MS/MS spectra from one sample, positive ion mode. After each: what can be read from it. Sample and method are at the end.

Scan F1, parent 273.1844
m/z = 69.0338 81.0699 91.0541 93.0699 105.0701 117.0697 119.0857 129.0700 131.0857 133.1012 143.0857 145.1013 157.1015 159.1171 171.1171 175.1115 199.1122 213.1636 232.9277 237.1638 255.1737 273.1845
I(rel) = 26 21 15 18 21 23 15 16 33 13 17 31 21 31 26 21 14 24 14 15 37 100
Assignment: Ion formula C18H25O2+; adduct and structure open. (p = 1.00). Eluted at 2.9 min.
Peak formulas, by exact mass: 273.1845 = C18H25O2+ (precursor); 255.1737 = C18H23O+ (H2O lost); 237.1638 = C18H21+ (2 H2O lost); 213.1636 = C16H21+ (C2H4O2 lost); 199.1122 = C14H15O+ (C4H10O lost); 175.1115 = C12H15O+ (C6H10O lost); 171.1171 = C13H15+ (C5H10O2 lost); 159.1171 = C12H15+ (C6H10O2 lost); 157.1015 = C12H13+ (C6H12O2 lost); 145.1013 = C11H13+ (C7H12O2 lost); 143.0857 = C11H11+ (C7H14O2 lost); 133.1012 = C10H13+ (C8H12O2 lost); 131.0857 = C10H11+ (C8H14O2 lost); 129.0700 = C10H9+ (C8H16O2 lost); 119.0857 = C9H11+ (C9H14O2 lost); 117.0697 = C9H9+ (C9H16O2 lost); 105.0701 = C8H9+ (C10H16O2 lost); 93.0699 = C7H9+ (C11H16O2 lost); 91.0541 = C7H7+ (C11H18O2 lost); 81.0699 = C6H9+ (C12H16O2 lost); 69.0338 = C4H5O+

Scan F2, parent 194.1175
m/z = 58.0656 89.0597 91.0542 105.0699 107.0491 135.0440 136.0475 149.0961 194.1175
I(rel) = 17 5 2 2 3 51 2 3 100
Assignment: Ion C11H16NO2+, likely [M]+ of C11H16NO2; structure open. (p = 0.86). Eluted at 2.7 min.
Possible structures for C11H16NO2 [M]+ (probability): (4-carboxyphenyl)methyl-trimethylazanium, C[N+](C)(C)Cc1ccc(C(=O)O)cc1, p=0.57; (3-carboxyphenyl)methyl-trimethylazanium, C[N+](C)(C)Cc1cccc(C(=O)O)c1, p=0.06; none of these, p=0.37
Peak formulas, by exact mass: 194.1175 = C11H16NO2+ (precursor); 149.0961 = C10H13O+ (CH3NO lost); 135.0440 = C8H7O2+ (C3H9N lost); 107.0491 = C7H7O+ (C4H9NO lost); 58.0656 = C3H8N+ (C8H8O2 lost)

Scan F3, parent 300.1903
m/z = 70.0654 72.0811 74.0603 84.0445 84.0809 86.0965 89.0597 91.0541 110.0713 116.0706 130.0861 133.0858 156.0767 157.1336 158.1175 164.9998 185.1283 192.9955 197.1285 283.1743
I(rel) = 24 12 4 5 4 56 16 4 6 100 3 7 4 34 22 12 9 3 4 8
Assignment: Ion C14H26N3O4+, likely [M+H]+ of C14H25N3O4; structure open. Class: Carboxylic acids and derivatives. (p = 0.96). Eluted at 1.6 min.
Possible structures for C14H25N3O4 [M+H]+ (probability): Ala-Ile-Pro, CCC(C)C(NC(=O)C(C)N)C(=O)N1CCCC1C(=O)O, p=0.50; Ala-Leu-Pro, CC(C)CC(NC(=O)C(C)N)C(=O)N1CCCC1C(=O)O, p=0.04; Leu-Ala-Pro, CC(C)CC(N)C(=O)NC(C)C(=O)N1CCCC1C(=O)O, p=0.03; none of these, p=0.43
Peak formulas, by exact mass: 185.1283 = C9H17N2O2+ (C5H9NO2 lost); 158.1175 = C8H16NO2+ (C6H10N2O2 lost); 157.1336 = C8H17N2O+ (C6H9NO3 lost); 116.0706 = C5H10NO2+ (C9H16N2O2 lost); 110.0713 = C5H8N3+ (C9H18O4 lost); 91.0541 = C7H7+; 86.0965 = C5H12N+; 84.0445 = C4H6NO+; 72.0811 = C4H10N+; 70.0654 = C4H8N+

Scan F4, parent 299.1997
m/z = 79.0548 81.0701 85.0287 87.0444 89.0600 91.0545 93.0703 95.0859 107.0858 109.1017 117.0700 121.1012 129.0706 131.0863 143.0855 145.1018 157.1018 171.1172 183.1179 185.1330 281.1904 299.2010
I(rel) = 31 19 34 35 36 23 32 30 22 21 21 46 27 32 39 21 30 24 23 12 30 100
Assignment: Ion formula C20H27O2+; adduct and structure open. (p = 1.00). Eluted at 2.8 min.
Peak formulas, by exact mass: 299.2010 = C20H27O2+ (precursor); 281.1904 = C20H25O+ (H2O lost); 185.1330 = C14H17+ (C6H10O2 lost); 171.1172 = C13H15+ (C7H12O2 lost); 157.1018 = C12H13+ (C8H14O2 lost); 145.1018 = C11H13+ (C9H14O2 lost); 143.0855 = C11H11+ (C9H16O2 lost); 131.0863 = C10H11+ (C10H16O2 lost); 129.0706 = C10H9+ (C10H18O2 lost); 121.1012 = C9H13+ (C11H14O2 lost); 117.0700 = C9H9+ (C11H18O2 lost); 109.1017 = C8H13+ (C12H14O2 lost); 107.0858 = C8H11+ (C12H16O2 lost); 95.0859 = C7H11+; 93.0703 = C7H9+; 91.0545 = C7H7+; 87.0444 = C4H7O2+; 85.0287 = C4H5O2+; 81.0701 = C6H9+; 79.0548 = C6H7+

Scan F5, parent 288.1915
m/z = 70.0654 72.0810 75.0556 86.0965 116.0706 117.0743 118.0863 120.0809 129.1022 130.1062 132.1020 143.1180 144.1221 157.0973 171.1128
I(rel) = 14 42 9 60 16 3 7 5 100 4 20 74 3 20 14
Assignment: Ion C13H26N3O4+, likely [M+H]+ of C13H25N3O4; structure open. (p = 0.99). Eluted at 1.5 min.
Possible structures for C13H25N3O4 [M+H]+ (probability): Gly-Ile-Val, CCC(C)C(NC(=O)CN)C(=O)NC(C(=O)O)C(C)C, p=0.07; Gly-Val-Ile, CCC(C)C(NC(=O)C(NC(=O)CN)C(C)C)C(=O)O, p=0.06; none of these, p=0.87
Peak formulas, by exact mass: 171.1128 = C8H15N2O2+ (C5H11NO2 lost); 157.0973 = C7H13N2O2+ (C6H13NO2 lost); 143.1180 = C7H15N2O+ (C6H11NO3 lost); 132.1020 = C6H14NO2+ (C7H12N2O2 lost); 129.1022 = C6H13N2O+ (C7H13NO3 lost); 120.0809 = C8H10N+ (C5H16N2O4 lost); 118.0863 = C5H12NO2+ (C8H14N2O2 lost); 116.0706 = C5H10NO2+ (C8H16N2O2 lost); 86.0965 = C5H12N+; 75.0556 = C2H7N2O+; 72.0810 = C4H10N+; 70.0654 = C4H8N+

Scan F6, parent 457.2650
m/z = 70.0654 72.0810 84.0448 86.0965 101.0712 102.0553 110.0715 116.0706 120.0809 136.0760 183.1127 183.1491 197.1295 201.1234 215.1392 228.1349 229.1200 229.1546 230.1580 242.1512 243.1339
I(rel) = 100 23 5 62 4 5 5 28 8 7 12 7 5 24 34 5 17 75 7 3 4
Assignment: Ion formula C21H37N4O7+; adduct and structure open. (p = 0.98). Eluted at 1.9 min.
Peak formulas, by exact mass: 229.1546 = C11H21N2O3+; 229.1200 = C13H15N3O+•; 228.1349 = C10H18N3O3+; 215.1392 = C10H19N2O3+; 201.1234 = C9H17N2O3+; 197.1295 = C10H17N2O2+; 183.1491 = C10H19N2O+; 183.1127 = C9H15N2O2+; 136.0760 = C8H10NO+; 120.0809 = C8H10N+; 116.0706 = C5H10NO2+; 110.0715 = C5H8N3+; 102.0553 = C4H8NO2+; 86.0965 = C5H12N+; 84.0448 = C4H6NO+; 72.0810 = C4H10N+; 70.0654 = C4H8N+

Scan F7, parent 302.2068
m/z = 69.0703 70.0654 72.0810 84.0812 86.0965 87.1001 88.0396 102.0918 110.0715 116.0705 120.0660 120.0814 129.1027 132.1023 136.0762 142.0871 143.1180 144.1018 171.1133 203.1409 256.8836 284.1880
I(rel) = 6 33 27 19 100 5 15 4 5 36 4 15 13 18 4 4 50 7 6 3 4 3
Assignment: Ion C14H28N3O4+, likely [M+H]+ of C14H27N3O4; structure open. (p = 0.93). Eluted at 2.0 min.
Peak formulas, by exact mass: 171.1133 = C8H15N2O2+ (C6H13NO2 lost); 144.1018 = C7H14NO2+ (C7H14N2O2 lost); 143.1180 = C7H15N2O+ (C7H13NO3 lost); 142.0871 = C7H12NO2+ (C7H16N2O2 lost); 132.1023 = C6H14NO2+ (C8H14N2O2 lost); 129.1027 = C6H13N2O+ (C8H15NO3 lost); 120.0814 = C8H10N+ (C6H18N2O4 lost); 120.0660 = C4H10NO3+ (C10H18N2O lost); 116.0705 = C5H10NO2+ (C9H18N2O2 lost); 110.0715 = C5H8N3+ (C9H20O4 lost); 88.0396 = C3H6NO2+; 86.0965 = C5H12N+; 84.0812 = C5H10N+; 72.0810 = C4H10N+; 70.0654 = C4H8N+; 69.0703 = C5H9+

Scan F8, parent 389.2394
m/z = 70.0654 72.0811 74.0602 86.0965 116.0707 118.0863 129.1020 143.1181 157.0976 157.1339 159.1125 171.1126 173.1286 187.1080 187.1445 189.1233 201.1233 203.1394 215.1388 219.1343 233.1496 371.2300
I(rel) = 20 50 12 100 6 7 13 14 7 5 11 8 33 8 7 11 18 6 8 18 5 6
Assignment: Ion C17H33N4O6+, likely [M+H]+ of C17H32N4O6; structure open. Class: Polypeptides. (p = 0.92). Eluted at 1.5 min.
Peak formulas, by exact mass: 371.2300 = C17H31N4O5+ (H2O lost); 233.1496 = C10H21N2O4+ (C7H12N2O2 lost); 219.1343 = C9H19N2O4+ (C8H14N2O2 lost); 215.1388 = C10H19N2O3+ (C7H14N2O3 lost); 203.1394 = C9H19N2O3+ (C8H14N2O3 lost); 201.1233 = C9H17N2O3+ (C8H16N2O3 lost); 189.1233 = C8H17N2O3+; 187.1445 = C9H19N2O2+; 187.1080 = C8H15N2O3+; 173.1286 = C8H17N2O2+; 171.1126 = C8H15N2O2+; 159.1125 = C7H15N2O2+; 157.1339 = C8H17N2O+; 157.0976 = C7H13N2O2+; 143.1181 = C7H15N2O+; 129.1020 = C6H13N2O+; 118.0863 = C5H12NO2+; 116.0707 = C5H10NO2+; 86.0965 = C5H12N+; 74.0602 = C3H8NO+; 72.0811 = C4H10N+; 70.0654 = C4H8N+

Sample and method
Source given for the study: environmental samples
Mass spectrometer: Q Exactive
Preparation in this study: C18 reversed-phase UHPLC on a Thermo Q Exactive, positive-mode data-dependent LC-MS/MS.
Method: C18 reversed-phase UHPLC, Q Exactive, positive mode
Study: EMP 500 Metabolomics
Repository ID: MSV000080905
